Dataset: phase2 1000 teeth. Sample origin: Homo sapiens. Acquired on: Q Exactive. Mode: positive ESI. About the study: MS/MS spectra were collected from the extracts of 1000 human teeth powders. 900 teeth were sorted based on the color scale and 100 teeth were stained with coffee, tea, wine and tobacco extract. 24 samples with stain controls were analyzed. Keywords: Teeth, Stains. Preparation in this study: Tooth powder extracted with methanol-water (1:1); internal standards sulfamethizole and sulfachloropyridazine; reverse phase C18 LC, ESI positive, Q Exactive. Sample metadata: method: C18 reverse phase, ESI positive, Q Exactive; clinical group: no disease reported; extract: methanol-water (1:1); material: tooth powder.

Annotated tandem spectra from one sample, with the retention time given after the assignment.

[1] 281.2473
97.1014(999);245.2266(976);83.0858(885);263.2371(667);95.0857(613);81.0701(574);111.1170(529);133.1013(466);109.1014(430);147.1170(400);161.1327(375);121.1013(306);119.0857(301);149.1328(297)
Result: C18H33O2+; most likely C18H32O2 as [M+H]+. No structure assigned. Class: Fatty Acyls. RT = 5.3 min

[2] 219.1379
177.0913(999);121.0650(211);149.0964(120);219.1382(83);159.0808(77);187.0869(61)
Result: Ion formula C14H19O2+; adduct and structure open. RT = 4.6 min

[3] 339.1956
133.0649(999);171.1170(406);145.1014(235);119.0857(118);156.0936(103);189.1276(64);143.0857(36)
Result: Ion formula C22H27O3+; adduct and structure open. Class: Benzene and substituted derivatives. RT = 4.6 min

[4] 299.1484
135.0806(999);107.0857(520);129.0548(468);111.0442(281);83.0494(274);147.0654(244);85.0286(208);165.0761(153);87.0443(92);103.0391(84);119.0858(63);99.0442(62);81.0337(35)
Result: C15H23O6+; most likely C15H22O6 as [M+H]+. No structure assigned. RT = 4.6 min.
Candidates for C15H22O6 [M+H]+, with the chance of each: Cc1ccc(C2OCC(O)C(C(O)C(O)CO)O2)cc1C: 11%; Cc1ccc(C2OC(CO)C(O)C(C(O)CO)O2)cc1C: 8%; Cc1ccc(C2OCC(O)C(C(O)C(O)CO)O2)c(C)c1: 6%; not listed: 75%

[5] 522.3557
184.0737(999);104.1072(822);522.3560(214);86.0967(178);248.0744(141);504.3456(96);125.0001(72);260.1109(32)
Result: LPC 18:1, C26H52NO7P, [M+H]+; lysophosphatidylcholine by its class-specific fragments. RT = 5.2 min

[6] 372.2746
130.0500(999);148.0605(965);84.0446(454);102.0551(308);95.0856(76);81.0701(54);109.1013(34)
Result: C20H38NO5+; most likely C20H37NO5 as [M+H]+. No structure assigned. Class: Carboxylic acids and derivatives. RT = 5.3 min.
Candidates for C20H37NO5 [M+H]+, with the chance of each: 2-(pentadecanoylamino)pentanedioic acid, CCCCCCCCCCCCCCC(=O)NC(CCC(=O)O)C(=O)O (in silico): 10%; not listed: 90%

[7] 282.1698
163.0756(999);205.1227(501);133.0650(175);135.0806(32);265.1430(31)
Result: Ion formula C15H24NO4+; adduct and structure open. RT = 3.7 min

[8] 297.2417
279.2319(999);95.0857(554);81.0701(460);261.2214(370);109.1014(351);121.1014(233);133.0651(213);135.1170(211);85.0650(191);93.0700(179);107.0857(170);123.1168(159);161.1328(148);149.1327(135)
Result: Ion formula C18H33O3+; adduct and structure open. RT = 4.5 min

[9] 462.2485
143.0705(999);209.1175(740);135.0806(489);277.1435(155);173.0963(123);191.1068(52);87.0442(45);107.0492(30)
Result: C25H36NO7+; most likely C25H32O7 as [M+NH4]+. No structure assigned. Class: Benzene and substituted derivatives. RT = 4.1 min.
Candidates for C25H32O7 [M+NH4]+, with the chance of each: C=C(C)C(=O)OCC(O)COc1ccc(C(C)(C)c2ccc(OCC(O)CO)cc2)cc1 (in silico): 23%; not listed: 77%

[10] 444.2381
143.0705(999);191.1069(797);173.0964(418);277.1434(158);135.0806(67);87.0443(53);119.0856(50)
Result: Ion formula C25H34NO6+; adduct and structure open. Class: Benzene and substituted derivatives. RT = 4.8 min

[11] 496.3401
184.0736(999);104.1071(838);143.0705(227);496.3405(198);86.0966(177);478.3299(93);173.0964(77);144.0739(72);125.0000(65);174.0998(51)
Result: lysophosphatidylcholine; LPC 16:0; C24H50NO7P; [M+H]+. RT = 5.0 min

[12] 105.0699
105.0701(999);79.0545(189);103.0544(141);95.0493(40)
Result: Ion formula C8H9+; adduct and structure open. RT = 4.7 min

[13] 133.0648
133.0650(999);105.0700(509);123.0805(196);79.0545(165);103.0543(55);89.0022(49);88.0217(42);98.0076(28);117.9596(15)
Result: Ion formula C9H9O+; adduct and structure open. Class: Benzene and substituted derivatives. RT = 4.1 min

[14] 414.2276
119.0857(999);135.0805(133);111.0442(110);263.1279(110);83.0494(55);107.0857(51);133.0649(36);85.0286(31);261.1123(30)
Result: Ion formula C24H32NO5+; adduct and structure open. RT = 5.3 min

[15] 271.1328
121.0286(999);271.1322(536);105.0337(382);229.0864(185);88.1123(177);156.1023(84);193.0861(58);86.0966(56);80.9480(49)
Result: C17H19O3+; most likely C17H18O3 as [M+H]+. No structure assigned. Class: Benzene and substituted derivatives. RT = 3.8 min

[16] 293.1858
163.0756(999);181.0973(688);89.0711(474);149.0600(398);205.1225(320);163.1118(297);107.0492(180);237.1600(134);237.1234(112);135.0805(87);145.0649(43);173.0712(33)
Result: Tentative composition C16H25N2O3+. Class: Benzene and substituted derivatives. RT = 4.2 min

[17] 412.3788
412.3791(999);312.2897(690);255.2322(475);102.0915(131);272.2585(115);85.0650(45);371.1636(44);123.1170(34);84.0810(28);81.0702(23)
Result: C25H50NO3+; most likely C25H49NO3 as [M+H]+. No structure assigned. Class: Fatty Acyls. RT = 5.2 min.
Candidates for C25H49NO3 [M+H]+, with the chance of each: CCCCCCCCCCCCCC(=O)OCCN1C(C)(C)CC(O)CC1(C)C (in silico): 18%; not listed: 82%

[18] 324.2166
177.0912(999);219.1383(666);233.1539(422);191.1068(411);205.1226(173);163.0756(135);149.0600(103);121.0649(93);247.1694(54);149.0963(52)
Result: Ion formula C18H30NO4+; adduct and structure open. RT = 4.5 min

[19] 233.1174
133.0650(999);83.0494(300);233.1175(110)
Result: Ion formula C14H17O3+; adduct and structure open. RT = 3.6 min

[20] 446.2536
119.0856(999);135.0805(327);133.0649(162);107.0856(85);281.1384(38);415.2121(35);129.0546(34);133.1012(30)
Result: Ion formula C25H36NO6+; adduct and structure open. RT = 4.7 min

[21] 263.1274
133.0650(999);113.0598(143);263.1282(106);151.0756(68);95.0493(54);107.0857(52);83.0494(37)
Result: Ion formula C15H19O4+; adduct and structure open. Class: Benzene and substituted derivatives. RT = 4.8 min

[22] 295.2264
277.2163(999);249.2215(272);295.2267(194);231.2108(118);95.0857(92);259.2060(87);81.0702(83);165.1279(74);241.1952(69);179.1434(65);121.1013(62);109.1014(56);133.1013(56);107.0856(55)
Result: C18H31O3+; most likely C18H30O3 as [M+H]+. No structure assigned. RT = 4.9 min.
Candidates for C18H30O3 [M+H]+, with the chance of each: 13-(3-oxocyclopenten-1-yl)tridecanoic acid, O=C(O)CCCCCCCCCCCCC1=CC(=O)CC1: 8%; CCCCCC1=C(CCCCCCCC(=O)O)CCC1=O (in silico): 4%; 8-((1R,5S)-2-oxo-5-pentylcyclopent-3-en-1-yl)octanoic acid, CCCCCC1C=CC(=O)C1CCCCCCCC(=O)O: 4%; not listed: 84%

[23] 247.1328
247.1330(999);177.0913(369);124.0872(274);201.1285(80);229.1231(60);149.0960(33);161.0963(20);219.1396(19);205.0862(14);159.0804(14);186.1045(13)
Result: Ion formula C15H19O3+; adduct and structure open. RT = 4.0 min

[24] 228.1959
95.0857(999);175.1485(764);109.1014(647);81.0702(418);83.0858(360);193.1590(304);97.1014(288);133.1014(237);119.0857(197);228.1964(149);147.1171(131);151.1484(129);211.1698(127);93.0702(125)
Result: Ion formula C13H26NO2+; adduct and structure open. Class: Fatty Acyls. RT = 3.7 min

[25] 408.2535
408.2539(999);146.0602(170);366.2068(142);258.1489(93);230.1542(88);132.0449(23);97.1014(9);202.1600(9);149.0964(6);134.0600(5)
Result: Ion formula C26H34NO3+; adduct and structure open. RT = 4.8 min

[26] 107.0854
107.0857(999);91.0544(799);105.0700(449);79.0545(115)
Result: Ion formula C8H11+; adduct and structure open. RT = 4.4 min.
Candidates for C8H12O [M+H-H2O]+, with the chance of each: 2,5-dimethylcyclohexa-2,4-dien-1-ol, CC1=CC=C(C)C(O)C1: 7%; 1,5-dimethylcyclohexa-2,4-dien-1-ol, CC1=CC=CC(C)(O)C1: 6%; 1,4-dimethylcyclohexa-2,4-dien-1-ol, CC1=CCC(C)(O)C=C1: 5%; not listed: 82%

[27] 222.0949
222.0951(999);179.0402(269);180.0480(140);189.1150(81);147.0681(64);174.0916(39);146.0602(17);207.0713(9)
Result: C12H16NOS+; most likely C12H15NOS as [M+H]+. No structure assigned. RT = 3.7 min

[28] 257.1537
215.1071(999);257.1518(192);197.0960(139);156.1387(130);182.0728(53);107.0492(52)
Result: Ion formula C17H21O2+; adduct and structure open. Class: Prenol lipids. RT = 4.9 min

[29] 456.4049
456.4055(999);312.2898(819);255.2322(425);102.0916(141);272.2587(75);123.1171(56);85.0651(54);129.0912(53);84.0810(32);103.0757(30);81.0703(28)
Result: Ion formula C27H54NO4+; adduct and structure open. Class: Fatty Acyls. RT = 5.2 min

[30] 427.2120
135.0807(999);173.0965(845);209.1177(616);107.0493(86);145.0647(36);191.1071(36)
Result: Ion formula C25H31O6+; adduct and structure open. Class: Benzene and substituted derivatives. RT = 5.1 min
